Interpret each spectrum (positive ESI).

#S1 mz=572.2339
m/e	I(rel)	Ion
69.0343	6	C4H5O+
72.0817	4
83.0498	8	C5H7O+
107.0498	2
111.0445	6	C6H7O2+
119.0491	4
147.0441	100	C9H7O2+
173.0593	3
196.0969	3
198.1136	3
213.0916	3
216.1234	10	C10H18NO4+
222.9071	2
231.0984	2
244.1184	15	C11H18NO5+
262.1284	18	C11H20NO6+
275.0921	3
280.1384	4
293.1015	26	C15H17O6+
536.2125	4	C26H34NO11+ loss of 2 H2O
554.2230	2
572.2421	2
-> Composition C26H38NO13+; not identified further. (p = 0.95). Retention 1.3 min.

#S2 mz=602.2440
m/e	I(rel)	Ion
69.0344	5	C4H5O+
72.0816	3
83.0500	8	C5H7O+
85.0292	2
97.0293	2
111.0444	7	C6H7O2+
117.0341	3
118.0865	2
137.0598	2
145.0285	28	C9H5O2+
177.0548	100	C10H9O3+
198.1129	4	C10H16NO3+
216.1233	9	C10H18NO4+
243.1014	3
244.1180	15	C11H18NO5+
249.1124	3
250.1161	2
262.1284	15	C11H20NO6+
280.1388	2
287.0904	3
323.1129	24	C16H19O7+
566.2233	4
-> Composition C27H40NO14+; not identified further. (p = 0.94). Retention 1.4 min.

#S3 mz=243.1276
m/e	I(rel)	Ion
90.9479	3
149.9611	4
158.0750	15	C6H12N3S+ loss of C4H7NO
163.9765	2
170.0746	81	C7H12N3S+ loss of C3H7NO
188.0851	31	C7H14N3OS+ loss of C3H5N
191.9708	3
198.0696	100	C8H12N3OS+ loss of C2H7N
243.1274	98	C10H19N4OS+ (precursor)
-> Likely formula C10H18N4OS ([M+H]+, ion C10H19N4OS+). (p = 1.00). Retention 1.4 min.
Chance of each structure for C10H18N4OS [M+H]+: CCNC(=O)CSc1n[nH]c(C(C)(C)C)n1 0.31; CN(C)C(=O)CSc1n[nH]c(C(C)(C)C)n1 0.25; other 0.44

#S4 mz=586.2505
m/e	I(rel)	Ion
69.0342	5	C4H5O+
83.0497	9	C5H7O+
86.0970	4
111.0444	5	C6H7O2+
119.0493	5	C8H7O+
147.0440	100	C9H7O2+
164.1083	4
212.1279	4
230.1386	12	C11H20NO4+
231.1007	4
257.0814	3
258.1335	15	C12H20NO5+
276.1435	17	C12H22NO6+
293.1017	24	C15H17O6+
294.1543	4
409.1502	3
550.2271	5	C27H36NO11+ loss of 2 H2O
568.2359	4
-> Likely formula C27H39NO13 ([M+H]+, ion C27H40NO13+). Class: Cinnamic acids and derivatives. (p = 0.96). Retention 1.4 min.

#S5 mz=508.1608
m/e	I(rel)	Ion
91.0549	8	C7H7+
119.0492	23	C8H7O+
136.0757	100	C8H10NO+
162.0553	5	C9H8NO2+
177.0551	6	C10H9O3+
187.0386	7	C11H7O3+
205.0656	4
223.0753	10	C15H11O2+
233.0588	8
237.0909	6	C16H13O2+
249.0546	14	C16H9O3+
251.0700	37	C16H11O3+
265.0858	8	C17H13O3+
277.0498	24	C17H9O4+
281.0807	4	C17H13O4+
283.0970	9	C17H15O4+
299.0892	7
309.0755	88	C18H13O5+
327.0860	11	C18H15O6+
338.1013	7
472.1382	42	C27H22NO7+ loss of 2 H2O
490.1488	17	C27H24NO8+ loss of H2O
-> Composition C27H26NO9+; not identified further. (p = 0.95). Retention 1.7 min.

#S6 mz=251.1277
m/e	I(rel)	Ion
67.0549	6	C5H7+
79.0547	12	C6H7+
93.0704	10	C7H9+
95.0494	7	C6H7O+
95.0860	8	C7H11+
105.0702	16	C8H9+
107.0494	11	C7H7O+
107.0859	10	C8H11+
109.0652	9	C7H9O+
119.0854	11	C9H11+
121.0648	15	C8H9O+
131.0858	8	C10H11+
145.1010	60	C11H13+
159.1165	22	C12H15+ loss of C2H4O4
163.1115	100	C11H15O+ loss of C3H4O3
169.1014	7	C13H13+ loss of CH6O4
173.0957	27	C12H13O+ loss of C2H6O3
187.1116	39	C13H15O+ loss of CH2O2 + H2O
191.1062	13	C12H15O2+ loss of C2H4O2
205.1219	17	C13H17O2+ loss of CH2O2
215.1066	25	C14H15O2+ loss of 2 H2O
233.1169	13	C14H17O3+ loss of H2O
-> Likely formula C14H18O4 ([M+H]+, ion C14H19O4+). (p = 0.71). Retention 1.8 min.

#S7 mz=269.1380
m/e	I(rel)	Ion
51.0117	4
69.0704	7	C5H9+
79.0547	8	C6H7+
83.0497	10	C5H7O+
91.0548	8	C7H7+
93.0703	10	C7H9+
97.0652	10	C6H9O+
105.0702	12	C8H9+
107.0493	11	C7H7O+
107.0859	9	C8H11+
121.0650	13	C8H9O+
125.0596	11	C7H9O2+
131.0856	7	C10H11+
143.0700	8	C7H11O3+
145.1011	30	C11H13+
163.1116	100	C11H15O+
173.0962	11	C12H13O+ loss of C2H8O4
187.1112	19	C13H15O+ loss of CH6O4
191.1066	13	C12H15O2+ loss of C2H6O3
215.1058	10
233.1168	9	C14H17O3+ loss of 2 H2O
269.1380	6	C14H21O5+ (precursor)
-> Composition C14H21O5+; not identified further. (p = 1.00). Retention 1.8 min.

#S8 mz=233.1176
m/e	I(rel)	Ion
79.0550	8	C6H7+
84.9606	4
91.0549	4	C7H7+
93.0707	6	C7H9+
105.0708	11	C8H9+
107.0499	14	C7H7O+
107.0863	4	C8H11+
117.0706	7	C9H9+
119.0862	6	C9H11+
121.0653	6	C8H9O+
131.0861	5	C10H11+
145.0650	4	C10H9O+ loss of C4H8O2
145.1016	45	C11H13+ loss of C3H4O3
159.1172	12	C12H15+ loss of C2H2O3
163.1121	100	C11H15O+ loss of C3H2O2
169.1012	5	C13H13+ loss of CH2O2 + H2O
173.0966	86	C12H13O+ loss of C2H4O2
187.1123	31	C13H15O+ loss of CH2O2
191.1070	4
197.0970	4	C14H13O+ loss of 2 H2O
215.1073	19	C14H15O2+ loss of H2O
233.1174	22	C14H17O3+ (precursor)
-> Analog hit: 7alpha-Hydroxydehydrocostus lactone | C=C1CCC2(O)C(=C)C(=O)OC2C2C(=C)CCC12 | [M+H]+ | delta -14.0157 | -CH2. Formula C14H16O3, [M+H]+. The link is tentative. Retention 1.8 min.

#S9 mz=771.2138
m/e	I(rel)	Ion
69.0342	6	C4H5O+
75.9378	4
83.0498	14	C5H7O+
111.0444	7	C6H7O2+
117.0826	3
122.0576	4
145.0282	29	C9H5O2+
177.0546	100	C10H9O3+
287.0553	8	C15H11O6+
287.0900	5
323.1123	34	C16H19O7+
534.7698	4
676.0386	4
-> Composition C37H39O18+; not identified further. (p = 0.99). Retention 1.9 min.

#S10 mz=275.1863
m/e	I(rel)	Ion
70.0659	5	C4H8N+
72.0815	39	C4H10N+
84.9600	3
97.0764	19	C5H9N2+
103.0546	6	C8H7+
105.0702	6	C8H9+
107.0494	3	C7H7O+
114.1029	13	C5H12N3+
115.0867	3	C5H11N2O+
117.0701	6	C9H9+
120.0809	34	C8H10N+
146.0963	10	C10H12N+
147.0802	9	C10H11O+
151.0392	6
162.0911	21	C10H12NO+
174.0907	7	C11H12NO+
174.1275	23	C12H16N+
215.1536	6
216.1359	17
228.9614	3
258.1596	37	C15H20N3O+ loss of NH3
275.1862	100	C15H23N4O+ (precursor)
-> C15H23N4O+ fits the precursor and fragments; [M+H]+ of C15H22N4O. Structure not assigned. Retention 2.0 min.

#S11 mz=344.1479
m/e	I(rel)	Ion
117.0339	4	C8H5O+
145.0285	42	C9H5O2+
149.0594	4
168.0247	3
171.9234	3
177.0546	100	C10H9O3+
182.9786	3
189.0286	3
312.1247	16	C18H18NO4+ loss of CH4O
-> Likely formula C19H21NO5 ([M+H]+, ion C19H22NO5+). (p = 0.99). Retention 2.0 min.
Chance of each structure for C19H21NO5 [M+H]+: COc1cc(C=CC(=O)NCC(OC)c2ccc(O)cc2)ccc1O 0.46; other 0.54

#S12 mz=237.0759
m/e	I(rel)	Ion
55.9352	4
90.9774	2
148.0515	4	C9H8O2+•
163.0389	2	C9H7O3+ loss of C3H6O2
166.0628	2	C9H10O3+•
172.9512	2
172.9772	2
176.0466	10	C10H8O3+•
178.0623	3	C10H10O3+•
190.9886	2
191.0341	8	C10H7O4+ loss of C2H6O
193.0495	9	C10H9O4+ loss of C2H4O
194.0569	2	C10H10O4+•
203.9383	2
204.0410	7
207.0284	11	C10H7O5+ loss of C2H6
209.0807	2	C11H13O4+ loss of CO
213.9229	7
217.0501	2
219.0662	3
222.0525	14	C11H10O5+•
237.0755	100	C12H13O5+ (precursor)
-> Level 3: C12H12O5 | [M+H]+ | 6,7,8-trimethoxychromen-2-one or isomer | c1(OC)cc2ccc(=O)oc2c(OC)c1OC. Retention 2.1 min.

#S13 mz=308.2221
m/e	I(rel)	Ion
54.9226	1
117.0342	2	C8H5O+
122.0601	2	C7H8NO+
136.0758	2	C8H10NO+
145.0286	9	C9H5O2+
177.0548	20
179.1308	2
192.1385	2
220.9067	2
250.0719	1
262.2162	5	C17H28NO+ loss of CH2O2
290.2114	43	C18H28NO2+ loss of H2O
308.2218	100	C18H30NO3+ (precursor)
-> Likely formula C18H29NO3 ([M+H]+, ion C18H30NO3+). (p = 0.98). Retention 2.3 min.
Chance of each structure for C18H29NO3 [M+H]+: 12-(4-hydroxyanilino)dodecanoic acid, O=C(O)CCCCCCCCCCCNc1ccc(O)cc1 0.11; 1-hydroxy-12-(5-hydroxy-6-methylpyridin-2-yl)dodecan-6-one, Cc1nc(CCCCCCC(=O)CCCCCO)ccc1O 0.10; other 0.79

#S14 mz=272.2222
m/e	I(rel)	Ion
57.0706	8	C4H9+
69.0706	5	C5H9+
71.0865	11	C5H11+
81.0706	5	C6H9+
84.9603	4
86.0971	100	C5H12N+
132.1021	47	C6H14NO2+
141.1269	3
210.9213	5
226.2169	5	C14H28NO+ loss of CH2O2
254.2479	3
-> Likely formula C15H29NO3 ([M+H]+, ion C15H30NO3+). Class: Carboxylic acids and derivatives. (p = 0.99). Retention 3.9 min.
Chance of each structure for C15H29NO3 [M+H]+: Leu-C9:0, CCCCCCCCC(=O)NC(CC(C)C)C(=O)O (in silico) 0.12; 4-methyl-2-(7-methyloctanoylamino)pentanoic acid, CC(C)CCCCCC(=O)NC(CC(C)C)C(=O)O 0.04; other 0.84

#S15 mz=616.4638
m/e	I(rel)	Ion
57.0708	31	C4H9+
71.0865	55	C5H11+
73.0655	7	C4H9O+
74.9779	7
85.1019	49	C6H13+
87.0448	12	C4H7O2+
89.0604	100	C4H9O2+
133.0862	54	C6H13O3+
177.1123	11	C8H17O4+
182.0046	7
190.0372	8
218.7636	7
353.0736	6
425.4257	7
425.5080	6
590.8270	7
599.4351	28	C30H63O11+ loss of NH3
616.4606	59	C30H66NO11+ (precursor)
-> Likely formula C30H62O11 ([M+NH4]+, ion C30H66NO11+). Class: Organooxygen compounds. (p = 0.95). Retention 4.4 min.
Chance of each structure for C30H62O11 [M+NH4]+: CCCCCCCCCCOCCOCCOCCOCCOCCOCCOCCOCCOCCOCCO 0.46; other 0.54

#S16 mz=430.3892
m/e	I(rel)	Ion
71.0862	7	C5H11+
96.0117	6
97.1016	5	C7H13+
103.0237	5
130.8687	6
150.0242	6
311.2943	100	C20H39O2+
430.3880	43	C25H52NO4+ (precursor)
-> Composition C25H52NO4+; not identified further. (p = 0.93). Retention 5.3 min.
Chance of each structure for C25H52NO4 [M]+: bis(2-hydroxyethyl)-methyl-(2-octadecanoyloxyethyl)azanium, CCCCCCCCCCCCCCCCCC(=O)OCC[N+](C)(CCO)CCO 0.36; other 0.64

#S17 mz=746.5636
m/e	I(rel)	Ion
57.0710	13
64.0298	2
71.0865	11	C5H11+
73.0658	6	C4H9O+
85.1020	7	C6H13+
87.0449	9	C4H7O2+
89.0606	100	C4H9O2+
94.0928	2
107.0708	3
111.0473	2
117.0915	3
133.0863	38	C6H13O3+
177.1128	11	C8H17O4+
547.3287	13
729.5347	7	C37H77O13+ loss of NH3
746.5644	29	C37H80NO13+ (precursor)
-> Likely formula C37H76O13 ([M+NH4]+, ion C37H80NO13+). (p = 0.95). Retention 5.6 min.
Chance of each structure for C37H76O13 [M+NH4]+: CCCCCCCCCCCCCOCCOCCOCCOCCOCCOCCOCCOCCOCCOCCOCCOCCO 0.30; CC(C)CCCCCCCCCCOCCOCCOCCOCCOCCOCCOCCOCCOCCOCCOCCOCCO 0.06; other 0.64

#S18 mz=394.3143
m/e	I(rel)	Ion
57.0707	4	C4H9+
71.0861	2
85.1017	2
89.0603	100	C4H9O2+
107.0707	9	C4H11O3+
133.0860	33	C6H13O3+
145.9040	2
151.0962	7	C6H15O4+
177.1122	5	C8H17O4+
195.1228	93	C8H19O5+
325.7280	1
377.3264	7
394.3087	35
-> Likely formula C20H40O6 ([M+NH4]+, ion C20H44NO6+). (p = 0.91). Retention 6.8 min.
Chance of each structure for C20H40O6 [M+NH4]+: CCCCCCCCCCCOCCOCCOCCOCCOC=O (in silico) 0.11; CCCCCCCCC=COCCOCCOCCOCCOCCO (in silico) 0.03; other 0.86

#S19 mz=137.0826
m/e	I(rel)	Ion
54.0348	3	C3H4N+ loss of C3H5N3
55.0300	4	C2H3N2+ loss of C4H6N2
55.0426	4
67.0298	2	C3H3N2+ loss of C3H6N2
68.0504	3	C4H6N+ loss of C2H3N3
69.0458	7	C3H5N2+ loss of C3H4N2
70.0660	5	C4H8N+ loss of C2HN3
81.0457	3	C4H5N2+ loss of C2H4N2
81.0708	2
83.0611	3	C4H7N2+ loss of C2H2N2
93.0455	1
95.0613	13	C5H7N2+ loss of CH2N2
96.0565	19	C4H6N3+ loss of C2H3N
96.0690	5
96.0814	3
97.0641	11
97.0713	2
110.0721	35	C5H8N3+ loss of HCN
116.8357	1
120.0559	2	C6H6N3+ loss of NH3
122.0716	2
137.0824	100	C6H9N4+ (precursor)
-> Composition C6H9N4+; not identified further. (p = 1.00). Retention 7.5 min.

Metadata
Organism or sample type: Solanum tuberosum
MS platform: Orbitrap
Study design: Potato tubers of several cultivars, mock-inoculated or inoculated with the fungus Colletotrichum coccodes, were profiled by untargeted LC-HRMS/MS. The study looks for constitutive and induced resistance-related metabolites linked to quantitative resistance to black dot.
Material: tuber skin (periderm)
Extract: methanol with 1% acetic acid
Keywords: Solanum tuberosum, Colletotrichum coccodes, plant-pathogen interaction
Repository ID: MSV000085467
